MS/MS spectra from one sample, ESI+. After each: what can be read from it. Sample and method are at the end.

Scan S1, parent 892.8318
63.052	24
67.054	31
69.070	31
71.085	85	C5H11+
74.096	999
81.070	114	C6H9+
83.085	81	C6H11+
85.101	90	C6H13+
88.112	85
92.010	66
95.085	106	C7H11+
97.101	49	C7H13+
109.101	44	C8H13+
111.117	32
121.101	45	C9H13+
121.140	28
472.381	29
577.519	49	C37H69O4+
591.536	180
593.549	131	C38H73O4+
605.546	76
619.559	116
621.595	34
677.252	32
ID: Composition C56H110NO6+; not identified further. (p = 0.99). RT 1649 s. CE 30.

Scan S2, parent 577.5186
55.055	291	C4H7+
57.070	867	C4H9+
67.054	543	C5H7+
69.070	702	C5H9+
71.085	835	C5H11+
81.070	753	C6H9+
83.085	743	C6H11+
85.101	502	C6H13+
92.006	220
92.012	246
93.037	115
93.070	164	C7H9+
95.085	999	C7H11+
97.101	503	C7H13+
107.085	96	C8H11+
109.101	718	C8H13+
111.117	201	C8H15+
121.101	394	C9H13+
123.117	116	C9H15+
135.117	278	C10H15+
204.881	102
239.235	120
265.252	135	C18H33O+
299.360	124
437.706	123
557.813	97
559.241	113
577.519	833	precursor
ID: Composition C37H69O4+; not identified further. Likely class: Glycerolipids. (p = 1.00). RT 1650 s. CE 30.

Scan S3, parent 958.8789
69.070	192	C5H9+
81.070	317	C6H9+
83.086	374	C6H11+
92.007	233
92.013	224
93.069	108	C7H9+
95.085	406	C7H11+
97.101	241	C7H13+
109.101	258	C8H13+
135.117	143	C10H15+
166.130	111
173.888	109
213.876	116
400.895	124
451.675	105
466.104	105
603.532	437	C39H71O4+
631.560	208
659.597	999	C43H79O4+
695.064	116
699.937	127
701.403	127
738.555	129
ID: Composition C61H116NO6+; not identified further. Likely class: Glycerolipids. (p = 1.00). RT 1650 s. CE 30.

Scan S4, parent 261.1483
57.070	159	C4H9+
71.085	151	C5H11+
121.028	37
149.023	999	C8H5O3+
ID: Composition C16H21O3+; not identified further. Likely class: Benzene and substituted derivatives. (p = 1.00). RT 1651 s. CE 30.

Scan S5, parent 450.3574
60.081	999	C3H10N+
92.011	56
149.023	86	C8H5O3+
ID: Composition C27H48NO4+; not identified further. (p = 0.97). RT 1652 s. CE 30.

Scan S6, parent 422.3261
57.070	139	C4H9+
61.026	52
71.086	159	C5H11+
92.009	60
144.983	55
149.023	999	C8H5O3+
167.034	199	C8H7O4+
182.184	65
269.034	59
273.831	55
ID: Likely formula C25H40O4 ([M+NH4]+, ion C25H44NO4+). (p = 0.92). RT 1653 s. CE 30.

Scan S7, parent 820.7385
57.034	230	C3H5O+
57.070	928	C4H9+
67.054	381	C5H7+
69.070	404	C5H9+
71.085	999	C5H11+
81.070	531	C6H9+
83.085	534	C6H11+
85.101	689	C6H13+
92.011	100
95.085	558	C7H11+
97.042	79
97.101	409	C7H13+
109.101	273	C8H13+
111.117	168	C8H15+
121.101	325	C9H13+
123.117	228	C9H15+
135.117	204	C10H15+
137.133	101	C10H17+
219.211	131	C16H27+
237.221	158	C16H29O+
484.271	102
521.457	98	C33H61O4+
545.285	87
547.469	538	C35H63O4+
549.484	922
561.745	91
564.546	117
609.017	90
ID: [M+NH4]+ of TG 48:2, C51H94O6 (rule-based lipid annotation). RT 1654 s. CE 30.

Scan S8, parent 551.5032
55.054	75	C4H7+
57.070	999	C4H9+
67.054	212	C5H7+
69.070	135	C5H9+
71.085	804	C5H11+
81.069	391	C6H9+
83.085	305	C6H11+
85.101	571	C6H13+
92.011	214
95.085	698	C7H11+
97.101	160	C7H13+
109.101	268	C8H13+
123.117	108	C9H15+
137.131	72	C10H17+
174.097	62
239.236	187	C16H31O+
354.857	59
551.500	681	precursor
ID: Composition C35H67O4+; not identified further. Likely class: Glycerolipids. (p = 1.00). RT 1655 s. CE 30.

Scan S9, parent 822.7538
57.070	142	C4H9+
67.054	69	C5H7+
69.070	85	C5H9+
71.085	134	C5H11+
81.070	145	C6H9+
83.085	118	C6H11+
85.101	133	C6H13+
92.010	136
95.085	195	C7H11+
97.101	116	C7H13+
109.101	99	C8H13+
111.117	49	C8H15+
121.101	86	C9H13+
123.117	96	C9H15+
135.117	47	C10H15+
137.132	46	C10H17+
149.132	37
189.137	38
237.221	58	C16H29O+
238.226	43
239.237	116	C16H31O+
523.470	65	C33H63O4+
549.484	999	C35H65O4+
550.484	59
551.502	541	C35H67O4+
577.513	74
702.173	38
739.037	42
ID: triacylglycerol; TG 48:1; C51H96O6; [M+NH4]+. Only the total of carbons and double bonds is known. RT 1656 s. CE 30.

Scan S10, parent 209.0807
149.023	999	C8H5O3+
167.033	23
ID: Likely formula C11H12O4 ([M+H]+, ion C11H13O4+). Likely class: Benzene and substituted derivatives. (p = 1.00). RT 1657 s. CE 30.
Possible structures for C11H12O4 [M+H]+ (probability): 2-propoxycarbonylbenzoic acid, CCCOC(=O)c1ccccc1C(=O)O, p=27%; something else, p=73%

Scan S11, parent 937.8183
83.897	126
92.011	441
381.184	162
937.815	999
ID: Ion formula probably C59H110NaO6+. RT 1658 s. CE 30.

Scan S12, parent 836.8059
67.054	81	C5H7+
69.070	156	C5H9+
71.085	999	C5H11+
81.070	71	C6H9+
83.085	160	C6H11+
85.101	768	C6H13+
92.008	58
95.085	150	C7H11+
97.101	120	C7H13+
99.117	101	C7H15+
109.101	68	C8H13+
111.117	64	C8H15+
123.117	33
135.117	57	C10H15+
149.131	33
183.181	31
483.096	37
535.504	72
537.524	264	C35H69O3+
546.846	36
549.486	72
551.498	33
563.541	379
565.553	108	C37H73O3+
577.519	168
ID: Likely formula C53H102O5 ([M+NH4]+, ion C53H106NO5+). Likely class: Glycerolipids. (p = 0.98). RT 1658 s. CE 30.

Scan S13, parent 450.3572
60.081	999	C3H10N+
149.023	71	C8H5O3+
167.034	25
ID: Composition C27H48NO4+; not identified further. (p = 0.97). RT 1659 s. CE 30.

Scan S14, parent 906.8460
71.086	173	C5H11+
74.096	144
81.070	96	C6H9+
88.112	999
92.007	72
92.011	78
95.085	157	C7H11+
97.101	92	C7H13+
102.128	400
109.101	101	C8H13+
116.058	80
160.006	79
200.887	78
222.787	84
239.237	94	C16H31O+
240.804	89
461.868	80
551.497	229
596.500	92
605.542	179
633.576	238
699.691	90
ID: Composition C57H112NO6+; not identified further. Likely class: Glycerolipids. (p = 0.99). RT 1659 s. CE 30.

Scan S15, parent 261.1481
57.070	175	C4H9+
71.085	150	C5H11+
121.028	39
149.023	999	C8H5O3+
ID: Composition C16H21O3+; not identified further. (p = 1.00). RT 1659 s. CE 30.

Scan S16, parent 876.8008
62.909	132
74.096	194
92.008	432
92.013	167
258.085	182
276.950	171
361.400	165
426.288	211
577.516	999	C37H69O4+
603.533	567	C39H71O4+
823.565	187
ID: Composition C55H106NO6+; not identified further. Likely class: Glycerolipids. (p = 0.95). RT 1660 s. CE 30.

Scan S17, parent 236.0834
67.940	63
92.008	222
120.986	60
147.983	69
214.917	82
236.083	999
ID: No confident match or formula. RT 1661 s. CE 30.

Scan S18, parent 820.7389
57.070	293	C4H9+
60.979	71
67.054	320	C5H7+
69.070	264	C5H9+
71.085	351	C5H11+
81.070	359	C6H9+
83.085	365	C6H11+
85.101	285	C6H13+
92.012	288
93.070	102	C7H9+
95.085	563	C7H11+
97.101	270	C7H13+
107.085	140	C8H11+
109.101	309	C8H13+
111.117	127	C8H15+
121.101	432	C9H13+
123.117	107	C9H15+
130.836	85
130.844	86
135.117	312	C10H15+
219.210	118	C16H27+
234.276	91
237.221	172	C16H29O+
239.237	132	C16H31O+
547.475	434
549.485	999	C35H65O4+
596.987	108
810.566	106
ID: Composition C51H98NO6+; not identified further. Likely class: Glycerolipids. (p = 1.00). RT 1661 s. CE 30.

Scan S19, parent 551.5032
55.054	66	C4H7+
57.034	55	C3H5O+
57.070	999	C4H9+
66.028	45
67.054	199	C5H7+
69.070	236	C5H9+
71.085	857	C5H11+
81.070	475	C6H9+
83.086	251	C6H11+
85.101	606	C6H13+
92.008	218
95.085	671	C7H11+
97.101	192	C7H13+
109.101	292	C8H13+
111.116	62	C8H15+
123.117	149	C9H15+
174.217	54
239.235	131
350.038	65
551.503	821	precursor
ID: Composition C35H67O4+; not identified further. Likely class: Glycerolipids. (p = 1.00). RT 1662 s. CE 30.

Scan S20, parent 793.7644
57.034	327	C3H5O+
57.070	999	C4H9+
67.054	48	C5H7+
69.070	50	C5H9+
71.085	946	C5H11+
81.070	69	C6H9+
83.085	93	C6H11+
85.101	659	C6H13+
92.008	187
99.117	61	C7H15+
109.101	68	C8H13+
239.240	44
242.851	42
429.039	44
537.524	326	C35H69O3+
551.498	82
555.174	44
ID: Likely formula C51H100O5 ([M+H]+, ion C51H101O5+). (p = 0.93). RT 1662 s. CE 30.

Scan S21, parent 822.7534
57.070	283	C4H9+
67.054	113	C5H7+
69.070	173	C5H9+
71.085	248	C5H11+
80.024	60
81.070	212	C6H9+
83.085	193	C6H11+
85.101	172	C6H13+
92.011	149
95.085	344	C7H11+
97.101	130	C7H13+
109.101	171	C8H13+
121.043	60
121.101	77	C9H13+
135.117	95	C10H15+
239.235	132
251.214	59
549.483	999
550.490	69
551.503	497	C35H67O4+
577.514	122
595.543	74
ID: Level 3: TG 48:1 | C51H96O6 | [M+NH4]+. Only the total of carbons and double bonds is known. RT 1662 s. CE 30.

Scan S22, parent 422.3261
57.070	131	C4H9+
71.085	167	C5H11+
74.097	64
92.010	247
102.127	99
105.012	49
133.085	68
149.023	999	C8H5O3+
167.034	176	C8H7O4+
214.914	59
254.078	52
271.021	72
ID: Likely formula C25H40O4 ([M+NH4]+, ion C25H44NO4+). Likely class: Benzene and substituted derivatives. (p = 0.90). RT 1663 s. CE 30.

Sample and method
Species: Mus musculus
Acquired on: Thermo Q Exactive Orbitrap
Strain: 3T3-L1
Cobalamin: 500 nM
Time: 96 h
Treatment: iso-FA 16:0[D7] tracer
Material: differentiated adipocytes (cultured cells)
Genotype: Bckdha knockout
Dose: 100 uM
Data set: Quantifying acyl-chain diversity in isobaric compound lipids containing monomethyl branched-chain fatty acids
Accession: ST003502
